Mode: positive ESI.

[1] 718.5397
weak:
578.5258 [C33H73NO4P+] 124.9983 [C2H6O4P+] 86.0997 264.2694 308.2938 [C20H38NO+] 516.6867 716.3623 184.0338 277.0681 576.6377 104.1058 [C5H14NO+] 265.2495 [C18H33O+] 463.1064 536.3106 671.4919 [C38H72O7P+]
strong:
184.0721 [C5H15NO4P+] 577.5168 [C37H69O4+] 718.5383 [precursor]
ID: The ion is C39H77NO8P+. tR 587 s.

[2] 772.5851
weak:
628.5433 627.5403 [C38H76O4P+] 769.5665 629.5539 768.5457 603.5269 770.5685 341.3044 [C21H41O3+] 631.5745 [C38H80O4P+]
strong:
184.0721 [C5H15NO4P+] 772.5848 [precursor]
ID: The ion is C43H83NO8P+. tR 620 s.

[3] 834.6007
weak:
185.0746
strong:
184.0724 [C5H15NO4P+] 834.6002 [precursor]
ID: [M+H]+ of PC 40:6, C48H84NO8P (rule-based lipid annotation). tR 636 s.

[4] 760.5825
weak:
758.5681 591.5367 577.5165 [C37H69O4+] 592.5403 578.5176 185.0727
strong:
184.0723 [C5H15NO4P+] 760.5840 [precursor]
ID: Fragments are those of a phosphatidylcholine. Mass fits PC 34:1, C42H82NO8P, as [M+H]+. tR 610 s.

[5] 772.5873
weak:
628.5447 769.5638 627.5334 [C41H71O4+] 629.5571 [C38H78O4P+] 124.9971 185.0771 770.5629 342.3070
strong:
184.0721 [C5H15NO4P+] 772.5841 [precursor]
ID: Tentative composition C43H83NO8P+. tR 626 s.

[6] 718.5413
weak:
185.0803 [C9H13O4+] 579.5270 339.2887 [C21H39O3+] 265.2513 [C18H33O+] 237.2098 385.7551 580.5540
strong:
184.0723 [C5H15NO4P+] 577.5192 [C37H69O4+] 718.5332 [precursor] 578.5179 [C33H73NO4P+]
ID: The ion is C39H77NO8P+. tR 595 s.

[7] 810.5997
weak:
628.5298 807.5770 185.0742 341.3057 625.5228 806.5784 125.0007 807.4955
strong:
184.0719 [C5H15NO4P+] 810.6061 808.5791 627.5344 [C41H71O4+]
ID: Lipid: PC 38:4 (C46H84NO8P, [M+H]+). tR 615 s.

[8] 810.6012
weak:
627.5332 [C41H71O4+] 808.5806 341.3030 [C21H41O3+] 628.5408
strong:
184.0720 [C5H15NO4P+] 810.6000 [precursor]
ID: C46H85NO8P+; most likely C46H84NO8P as [M+H]+. No structure assigned. tR 642 s.

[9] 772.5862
weak:
769.5603 627.5366 629.5438 [C41H73O4+] 628.5430 185.0759 770.5537 603.5477
strong:
184.0721 [C5H15NO4P+] 772.5874 [precursor]
ID: The ion is C43H83NO8P+. tR 620 s.

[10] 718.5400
weak:
185.0773
strong:
184.0721 [C5H15NO4P+] 577.5216 718.5402 [precursor] 578.5269
ID: The ion is C39H77NO8P+. Class: Glycerophospholipids. tR 629 s.

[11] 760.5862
weak:
760.5888 [precursor] 591.5289 [C38H71O4+] 758.5701 577.5211 185.0745 578.5192 [C33H73NO4P+]
strong:
184.0723 [C5H15NO4P+]
ID: PC 34:1, C42H82NO8P, [M+H]+; phosphatidylcholine by its class-specific fragments. tR 595 s.

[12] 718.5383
strong:
184.0724 [C5H15NO4P+] 577.5164 [C37H69O4+] 718.5486 578.5209
ID: The ion is C39H77NO8P+. Class: Glycerophospholipids. tR 594 s.

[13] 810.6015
weak:
627.5339 [C41H71O4+] 808.5887 628.5366 807.5152 806.5693 185.0744
strong:
184.0721 [C5H15NO4P+] 810.6044 [precursor]
ID: Lipid: PC 38:4 (C46H84NO8P, [M+H]+). tR 620 s.

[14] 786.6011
weak:
185.0748
strong:
184.0721 [C5H15NO4P+] 786.5991 [precursor] 784.5884
ID: Lipid: PC 36:2 (C44H84NO8P, [M+H]+). tR 608 s.

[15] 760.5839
weak:
577.5199 591.5339 [C38H71O4+] 758.5667 185.0756 578.5222 592.5416
strong:
184.0725 [C5H15NO4P+] 760.5829 [precursor]
ID: Fragments are those of a phosphatidylcholine. Mass fits PC 34:1, C42H82NO8P, as [M+H]+. tR 603 s.

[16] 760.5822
weak:
577.5203 591.5322 [C38H71O4+] 758.5670 185.0753 578.5231
strong:
184.0718 [C5H15NO4P+] 760.5841 [precursor]
ID: Fragments are those of a phosphatidylcholine. Mass fits PC 34:1, C42H82NO8P, as [M+H]+. Sum composition; the individual chains are not resolved. tR 642 s.

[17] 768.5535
weak:
341.3095 628.5300 593.5411 625.5226 603.5327 [C39H71O4+] 81.0716 604.5416 765.5400 629.5464 [C41H73O4+] 723.4794 330.2809 185.0743 342.3109
strong:
184.0723 [C5H15NO4P+] 627.5339 [C41H71O4+] 768.5487 [precursor] 766.5364 164.0069
ID: The ion is C43H79NO8P+. tR 598 s.

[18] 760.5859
weak:
591.5335 [C38H71O4+] 577.5178 758.5674 185.0762 578.5223
strong:
184.0720 [C5H15NO4P+] 760.5868 [precursor]
ID: Fragments are those of a phosphatidylcholine. Mass fits PC 34:1, C42H82NO8P, as [M+H]+. tR 641 s.

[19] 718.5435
weak:
718.5516 185.0727 280.2516 311.2542 [C19H35O3+]
strong:
184.0718 [C5H15NO4P+] 577.5165 [C37H69O4+] 578.5220 [C33H73NO4P+]
ID: The ion is C39H77NO8P+. tR 628 s.

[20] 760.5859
weak:
758.5685 591.5340 [C38H71O4+] 577.5157 [C37H69O4+] 578.5209 592.5306 757.5790 124.9975 [C2H6O4P+]
strong:
184.0717 [C5H15NO4P+] 760.5835 [precursor]
ID: Level 3: PC 34:1 | C42H82NO8P | [M+H]+. tR 598 s.

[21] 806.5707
weak:
806.5720 [precursor] 125.0001 [C2H6O4P+] 146.9812 185.0732
strong:
184.0719 [C5H15NO4P+]
ID: C46H81NO8P+; most likely C46H80NO8P as [M+H]+. No structure assigned. Class: Glycerophospholipids. tR 649 s.

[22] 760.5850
weak:
591.5329 [C38H71O4+] 758.5698 577.5231 [C34H74O4P+] 757.5578 185.0726 592.5319
strong:
184.0719 [C5H15NO4P+] 760.5867 [precursor]
ID: Fragments are those of a phosphatidylcholine. Mass fits PC 34:1, C42H82NO8P, as [M+H]+. Only the total of carbons and double bonds is known. tR 601 s.

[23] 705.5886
weak:
705.5856 [precursor] 661.2922 185.0758
strong:
184.0717 [C5H15NO4P+] 703.5720
ID: Fragments are those of a sphingomyelin. Mass fits SM 34:0;O2, C39H81N2O6P, as [M+H]+. tR 646 s.

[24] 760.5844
weak:
577.5171 [C37H69O4+] 758.5674 185.0750 578.5229 124.9979 [C2H6O4P+] 757.5663 592.5375
strong:
184.0724 [C5H15NO4P+] 760.5862 [precursor] 591.5361
ID: [M+H]+ of PC 34:1, C42H82NO8P (rule-based lipid annotation). tR 606 s.

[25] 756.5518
strong:
184.0720 [C5H15NO4P+] 756.5535 [precursor]
ID: Fragments are those of a phosphatidylcholine. Mass fits PC 34:3, C42H78NO8P, as [M+H]+. Sum composition; the individual chains are not resolved. tR 647 s.

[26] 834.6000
weak:
651.5363 185.0746
strong:
184.0720 [C5H15NO4P+] 834.6000 [precursor]
ID: [M+H]+ of PC 40:6, C48H84NO8P (rule-based lipid annotation). tR 596 s.

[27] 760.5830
weak:
591.5317 [C38H71O4+] 758.5630 577.5253 578.5258 592.5473 185.0770 757.5577
strong:
184.0720 [C5H15NO4P+] 760.5838 [precursor]
ID: Fragments are those of a phosphatidylcholine. Mass fits PC 34:1, C42H82NO8P, as [M+H]+. tR 602 s.

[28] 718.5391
weak:
185.0750 579.5277 239.2361 [C16H31O+] 124.9987 [C2H6O4P+] 109.1024 265.2579 339.2847 [C21H39O3+] 594.9708 462.3068
strong:
184.0720 [C5H15NO4P+] 577.5201 [C37H69O4+] 718.5425 578.5159
ID: The ion is C39H77NO8P+. Class: Glycerophospholipids. tR 588 s.

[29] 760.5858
weak:
760.5868 [precursor] 591.5336 [C38H71O4+] 577.5224 758.5682 185.0762 757.5561 578.5228 592.5404 124.9979 [C2H6O4P+]
strong:
184.0722 [C5H15NO4P+]
ID: phosphatidylcholine; PC 34:1; C42H82NO8P; [M+H]+. tR 599 s.

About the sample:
Species: Mus musculus
Acquired on: Bruker impact HD (Q-TOF)
Study design: Untargeted metabolomics of maternal and fetal samples from mice at embryonic day 15.5 in a maternal immune stimulation (MIA) pregnancy model.
Time: embryonic day 15.5
Dataset: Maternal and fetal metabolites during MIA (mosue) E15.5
